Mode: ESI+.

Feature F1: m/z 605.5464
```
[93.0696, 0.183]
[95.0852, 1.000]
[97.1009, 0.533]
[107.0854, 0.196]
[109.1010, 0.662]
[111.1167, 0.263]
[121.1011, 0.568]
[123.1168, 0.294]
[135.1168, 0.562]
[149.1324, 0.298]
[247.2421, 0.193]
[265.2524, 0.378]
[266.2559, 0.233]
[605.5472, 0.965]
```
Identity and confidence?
Peaks explained: 135.1168 C10H15+, 121.1011 C9H13+, 109.1010 C8H13+, 95.0852 C7H11+. The ion is C39H73O4+. Class: Glycerolipids. Eluted at 4279 s.

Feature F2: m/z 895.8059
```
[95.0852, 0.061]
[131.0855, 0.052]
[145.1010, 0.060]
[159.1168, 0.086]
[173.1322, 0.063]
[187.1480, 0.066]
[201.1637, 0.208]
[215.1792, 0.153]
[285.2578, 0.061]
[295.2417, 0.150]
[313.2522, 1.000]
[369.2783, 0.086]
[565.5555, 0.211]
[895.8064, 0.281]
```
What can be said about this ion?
Fragments: 565.5555 C37H73O3+, 313.2522 C22H33O+, 201.1637 C15H21+. Ion C59H107O5+, likely [M+H]+ of C59H106O5; structure open. Class: Glycerolipids. Eluted at 4344 s.

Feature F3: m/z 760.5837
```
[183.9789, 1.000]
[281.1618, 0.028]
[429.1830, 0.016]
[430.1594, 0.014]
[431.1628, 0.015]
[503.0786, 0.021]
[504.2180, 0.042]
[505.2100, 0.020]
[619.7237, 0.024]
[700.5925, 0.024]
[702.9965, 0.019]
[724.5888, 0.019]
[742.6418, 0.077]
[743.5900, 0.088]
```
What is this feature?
The ion is C42H83NO8P+. Class: Glycerophospholipids. Eluted at 4848 s.

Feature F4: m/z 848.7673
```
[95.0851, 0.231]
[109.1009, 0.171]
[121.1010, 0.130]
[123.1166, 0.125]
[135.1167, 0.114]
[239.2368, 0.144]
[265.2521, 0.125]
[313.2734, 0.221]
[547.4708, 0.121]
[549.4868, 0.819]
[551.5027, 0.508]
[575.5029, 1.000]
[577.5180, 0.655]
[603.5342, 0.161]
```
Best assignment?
Assigned ions: 577.5180 C37H69O4+, 575.5029 C37H67O4+, 551.5027 C35H67O4+, 549.4868 C35H65O4+, 313.2734 C19H37O3+, 95.0851 C7H11+. Level 3: TG 50:2 | C53H98O6 | [M+NH4]+. Only the total of carbons and double bonds is known. Eluted at 4253 s.

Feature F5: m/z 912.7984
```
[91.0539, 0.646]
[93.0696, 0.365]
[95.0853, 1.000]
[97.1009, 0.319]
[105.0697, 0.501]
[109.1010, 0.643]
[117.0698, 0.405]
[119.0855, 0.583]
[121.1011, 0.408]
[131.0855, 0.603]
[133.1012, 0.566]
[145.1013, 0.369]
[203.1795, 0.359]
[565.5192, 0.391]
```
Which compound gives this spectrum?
Fragment formulas: 109.1010 C8H13+, 95.0853 C7H11+, 91.0539 C7H7+. Level 3: TG 55:5 | C58H102O6 | [M+NH4]+. Eluted at 4250 s.

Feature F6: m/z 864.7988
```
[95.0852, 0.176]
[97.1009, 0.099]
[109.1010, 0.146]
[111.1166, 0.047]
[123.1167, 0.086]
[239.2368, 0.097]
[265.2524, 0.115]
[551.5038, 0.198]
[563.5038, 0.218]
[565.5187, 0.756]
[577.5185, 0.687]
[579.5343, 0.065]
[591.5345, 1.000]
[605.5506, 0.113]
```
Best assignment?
Peaks explained: 591.5345 C38H71O4+, 577.5185 C37H69O4+, 565.5187 C36H69O4+, 563.5038 C36H67O4+, 551.5038 C35H67O4+, 95.0852 C7H11+. Lipid: TG 51:1 (C54H102O6, [M+NH4]+). Eluted at 4292 s.

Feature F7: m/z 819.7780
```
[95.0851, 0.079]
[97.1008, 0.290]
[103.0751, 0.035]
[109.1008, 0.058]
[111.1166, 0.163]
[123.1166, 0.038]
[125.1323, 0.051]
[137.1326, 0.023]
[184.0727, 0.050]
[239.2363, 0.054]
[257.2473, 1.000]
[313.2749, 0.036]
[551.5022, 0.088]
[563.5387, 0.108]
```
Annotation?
Fragments: 563.5387 C37H71O3+, 257.2473 C16H33O2+, 111.1166 C8H15+, 97.1008 C7H13+. Ion C53H103O5+, likely [M+H]+ of C53H102O5; structure open. Class: Glycerolipids. Eluted at 4343 s.

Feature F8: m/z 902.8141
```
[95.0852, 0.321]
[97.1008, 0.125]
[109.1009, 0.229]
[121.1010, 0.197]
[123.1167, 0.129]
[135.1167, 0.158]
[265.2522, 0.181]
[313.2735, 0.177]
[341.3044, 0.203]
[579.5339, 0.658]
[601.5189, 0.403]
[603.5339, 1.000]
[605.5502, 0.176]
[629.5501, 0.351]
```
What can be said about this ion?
triacylglycerol; TG 54:3; C57H104O6; [M+NH4]+. Eluted at 4305 s.

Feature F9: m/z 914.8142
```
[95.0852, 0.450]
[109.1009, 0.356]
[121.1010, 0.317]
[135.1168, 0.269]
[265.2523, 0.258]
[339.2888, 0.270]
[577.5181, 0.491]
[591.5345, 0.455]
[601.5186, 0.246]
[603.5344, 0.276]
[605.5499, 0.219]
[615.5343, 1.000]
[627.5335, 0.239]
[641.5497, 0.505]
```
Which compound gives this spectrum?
Assigned ions: 641.5497 C42H73O4+, 615.5343 C40H71O4+, 577.5181 C37H69O4+. Level 3: TG 55:4 | C58H104O6 | [M+NH4]+. Sum composition; the individual chains are not resolved. Eluted at 4272 s.

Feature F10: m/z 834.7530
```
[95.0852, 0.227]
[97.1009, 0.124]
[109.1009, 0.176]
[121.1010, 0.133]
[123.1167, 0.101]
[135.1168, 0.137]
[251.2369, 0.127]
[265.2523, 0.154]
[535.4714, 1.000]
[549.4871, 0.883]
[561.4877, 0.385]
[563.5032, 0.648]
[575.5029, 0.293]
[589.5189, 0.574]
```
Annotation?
Assigned ions: 549.4871 C35H65O4+, 535.4714 C34H63O4+. triacylglycerol; TG 49:2; C52H96O6; [M+NH4]+. Eluted at 4204 s.

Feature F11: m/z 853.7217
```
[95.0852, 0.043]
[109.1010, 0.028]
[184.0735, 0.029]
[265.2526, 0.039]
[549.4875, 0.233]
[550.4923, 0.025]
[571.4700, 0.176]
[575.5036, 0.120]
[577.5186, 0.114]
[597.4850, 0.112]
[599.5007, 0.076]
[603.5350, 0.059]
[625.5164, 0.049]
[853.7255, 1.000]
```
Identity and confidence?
Fragments: 577.5186 C37H69O4+, 575.5036 C37H67O4+, 549.4875 C35H65O4+. Best ion formula, uncertain: C53H98NaO6+. Eluted at 4234 s.

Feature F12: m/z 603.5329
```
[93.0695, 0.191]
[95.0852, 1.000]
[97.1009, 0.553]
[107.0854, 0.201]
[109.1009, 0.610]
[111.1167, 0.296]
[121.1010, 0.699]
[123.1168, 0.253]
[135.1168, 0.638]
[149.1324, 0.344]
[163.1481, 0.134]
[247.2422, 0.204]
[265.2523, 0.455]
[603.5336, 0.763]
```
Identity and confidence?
Peaks explained: 135.1168 C10H15+, 121.1010 C9H13+, 95.0852 C7H11+. The ion is C39H71O4+. Class: Glycerolipids. Eluted at 4316 s.

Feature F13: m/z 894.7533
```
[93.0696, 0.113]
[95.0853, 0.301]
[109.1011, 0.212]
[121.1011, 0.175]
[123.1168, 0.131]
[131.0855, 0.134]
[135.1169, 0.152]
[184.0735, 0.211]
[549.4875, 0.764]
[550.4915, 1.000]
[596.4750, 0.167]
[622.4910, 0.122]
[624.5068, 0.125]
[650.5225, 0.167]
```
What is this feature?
Fragments: 549.4875 C35H65O4+, 121.1011 C9H13+, 109.1011 C8H13+, 95.0853 C7H11+. Lipid: TG 54:7 (C57H96O6, [M+NH4]+). Sum composition; the individual chains are not resolved. Eluted at 4158 s.

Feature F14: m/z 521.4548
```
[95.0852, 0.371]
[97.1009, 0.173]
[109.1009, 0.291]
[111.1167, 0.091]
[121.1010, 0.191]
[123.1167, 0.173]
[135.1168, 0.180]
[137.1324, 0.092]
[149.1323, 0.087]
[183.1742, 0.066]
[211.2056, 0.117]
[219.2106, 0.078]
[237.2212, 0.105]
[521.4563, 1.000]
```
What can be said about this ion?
The ion is C33H61O4+. Class: Glycerolipids. Eluted at 4184 s.

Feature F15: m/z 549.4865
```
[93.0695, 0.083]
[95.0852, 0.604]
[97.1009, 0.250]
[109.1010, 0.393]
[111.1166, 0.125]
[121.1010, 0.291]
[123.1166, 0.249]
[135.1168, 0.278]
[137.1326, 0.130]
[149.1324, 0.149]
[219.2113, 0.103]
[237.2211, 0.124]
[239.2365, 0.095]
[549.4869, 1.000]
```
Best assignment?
Assigned ions: 135.1168 C10H15+, 123.1166 C9H15+, 121.1010 C9H13+, 109.1010 C8H13+, 97.1009 C7H13+, 95.0852 C7H11+. The ion is C35H65O4+. Class: Glycerolipids. Eluted at 4310 s.

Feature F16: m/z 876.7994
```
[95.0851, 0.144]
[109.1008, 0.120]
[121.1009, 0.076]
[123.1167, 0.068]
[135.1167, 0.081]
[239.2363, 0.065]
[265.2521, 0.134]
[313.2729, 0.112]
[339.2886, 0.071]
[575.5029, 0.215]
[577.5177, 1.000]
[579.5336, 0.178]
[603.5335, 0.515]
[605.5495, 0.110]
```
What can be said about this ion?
Fragment formulas: 603.5335 C39H71O4+, 577.5177 C37H69O4+, 575.5029 C37H67O4+. [M+NH4]+ of TG 52:2, C55H102O6 (rule-based lipid annotation). Eluted at 4296 s.

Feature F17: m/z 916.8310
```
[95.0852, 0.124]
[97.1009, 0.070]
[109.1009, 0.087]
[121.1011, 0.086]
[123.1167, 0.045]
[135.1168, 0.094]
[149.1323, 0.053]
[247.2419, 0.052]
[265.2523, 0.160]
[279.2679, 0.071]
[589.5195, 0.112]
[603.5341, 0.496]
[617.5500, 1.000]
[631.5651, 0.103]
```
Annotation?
Peaks explained: 617.5500 C40H73O4+, 603.5341 C39H71O4+, 265.2523 C18H33O+, 95.0852 C7H11+. triacylglycerol; TG 55:3; C58H106O6; [M+NH4]+. Eluted at 4300 s.

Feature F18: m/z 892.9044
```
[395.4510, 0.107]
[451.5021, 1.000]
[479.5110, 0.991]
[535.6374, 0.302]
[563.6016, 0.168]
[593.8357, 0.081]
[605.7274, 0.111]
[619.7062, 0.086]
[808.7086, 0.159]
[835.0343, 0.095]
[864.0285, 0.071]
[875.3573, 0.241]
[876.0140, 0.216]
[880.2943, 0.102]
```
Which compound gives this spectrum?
No annotation. Eluted at 4545 s.

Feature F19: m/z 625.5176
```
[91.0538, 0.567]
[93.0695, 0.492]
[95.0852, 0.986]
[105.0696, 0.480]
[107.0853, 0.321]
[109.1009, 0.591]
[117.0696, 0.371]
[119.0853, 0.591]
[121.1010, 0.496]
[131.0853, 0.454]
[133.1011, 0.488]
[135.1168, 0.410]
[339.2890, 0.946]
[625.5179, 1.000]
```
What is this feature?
Main product ions: 339.2890 C21H39O3+, 121.1010 C9H13+, 119.0853 C9H11+, 109.1009 C8H13+, 95.0852 C7H11+, 91.0538 C7H7+. The ion is C41H69O4+. Class: Glycerolipids. Eluted at 4288 s.

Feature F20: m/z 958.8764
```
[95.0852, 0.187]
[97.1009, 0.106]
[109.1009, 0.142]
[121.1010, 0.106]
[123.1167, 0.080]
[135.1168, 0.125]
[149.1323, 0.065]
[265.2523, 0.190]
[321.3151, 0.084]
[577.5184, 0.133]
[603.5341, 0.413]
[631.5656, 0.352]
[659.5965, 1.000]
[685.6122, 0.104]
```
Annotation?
Fragment formulas: 659.5965 C43H79O4+, 631.5656 C41H75O4+, 603.5341 C39H71O4+, 265.2523 C18H33O+, 109.1009 C8H13+, 95.0852 C7H11+. Level 3: TG 58:3 | C61H112O6 | [M+NH4]+. Only the total of carbons and double bonds is known. Eluted at 4351 s.

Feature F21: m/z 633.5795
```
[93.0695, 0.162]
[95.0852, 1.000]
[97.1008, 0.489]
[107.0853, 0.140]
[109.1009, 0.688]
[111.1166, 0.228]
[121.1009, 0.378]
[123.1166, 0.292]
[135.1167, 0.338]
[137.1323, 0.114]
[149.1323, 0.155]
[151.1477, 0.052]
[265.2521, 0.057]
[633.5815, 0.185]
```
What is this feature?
Assigned ions: 135.1167 C10H15+, 123.1166 C9H15+, 121.1009 C9H13+, 109.1009 C8H13+, 97.1008 C7H13+, 95.0852 C7H11+. Best ion formula, uncertain: C41H77O4+. Eluted at 4357 s.

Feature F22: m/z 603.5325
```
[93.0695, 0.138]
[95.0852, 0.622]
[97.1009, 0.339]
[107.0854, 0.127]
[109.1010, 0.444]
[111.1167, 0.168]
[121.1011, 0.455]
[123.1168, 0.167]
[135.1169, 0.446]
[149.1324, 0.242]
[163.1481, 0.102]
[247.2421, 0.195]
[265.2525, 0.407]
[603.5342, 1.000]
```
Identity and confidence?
Assigned ions: 121.1011 C9H13+, 95.0852 C7H11+. The ion is C39H71O4+. Class: Glycerolipids. Eluted at 4237 s.

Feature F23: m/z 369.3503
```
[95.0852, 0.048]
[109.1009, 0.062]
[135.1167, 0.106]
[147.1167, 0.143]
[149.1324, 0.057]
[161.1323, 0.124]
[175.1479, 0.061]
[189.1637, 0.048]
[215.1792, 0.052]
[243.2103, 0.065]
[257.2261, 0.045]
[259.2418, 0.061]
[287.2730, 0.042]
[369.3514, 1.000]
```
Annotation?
Assigned ions: 243.2103 C18H27+, 175.1479 C13H19+, 161.1323 C12H17+, 147.1167 C11H15+, 135.1167 C10H15+, 109.1009 C8H13+. The ion is C27H45+. Class: Steroids and steroid derivatives. Eluted at 4393 s.

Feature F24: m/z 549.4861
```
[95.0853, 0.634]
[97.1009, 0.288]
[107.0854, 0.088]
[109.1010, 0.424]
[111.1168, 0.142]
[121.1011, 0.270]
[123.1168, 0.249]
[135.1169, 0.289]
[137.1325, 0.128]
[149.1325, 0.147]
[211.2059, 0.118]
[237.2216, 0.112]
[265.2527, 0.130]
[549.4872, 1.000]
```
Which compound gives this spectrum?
Assigned ions: 135.1169 C10H15+, 109.1010 C8H13+, 95.0853 C7H11+. The ion is C35H65O4+. Class: Glycerolipids. Eluted at 4180 s.

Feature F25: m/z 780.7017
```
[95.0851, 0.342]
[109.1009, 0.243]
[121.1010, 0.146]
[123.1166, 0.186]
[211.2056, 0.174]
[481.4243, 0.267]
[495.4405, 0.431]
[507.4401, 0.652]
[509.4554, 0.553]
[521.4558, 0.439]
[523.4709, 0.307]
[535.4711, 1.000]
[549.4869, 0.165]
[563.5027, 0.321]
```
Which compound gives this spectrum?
Assigned ions: 535.4711 C34H63O4+, 521.4558 C33H61O4+, 509.4554 C32H61O4+, 507.4401 C32H59O4+. Level 3: TG 45:1 | C48H90O6 | [M+NH4]+. Only the total of carbons and double bonds is known. Eluted at 4154 s.

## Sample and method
Organism or sample type: Homo sapiens
Mass spectrometer: LTQ Orbitrap Velos
Treatment: MERS-CoV expressing RFP infection
Material: Calu-3 2B4 cells
Time: 3 hours
Method: lipidomics, positive mode
Dataset: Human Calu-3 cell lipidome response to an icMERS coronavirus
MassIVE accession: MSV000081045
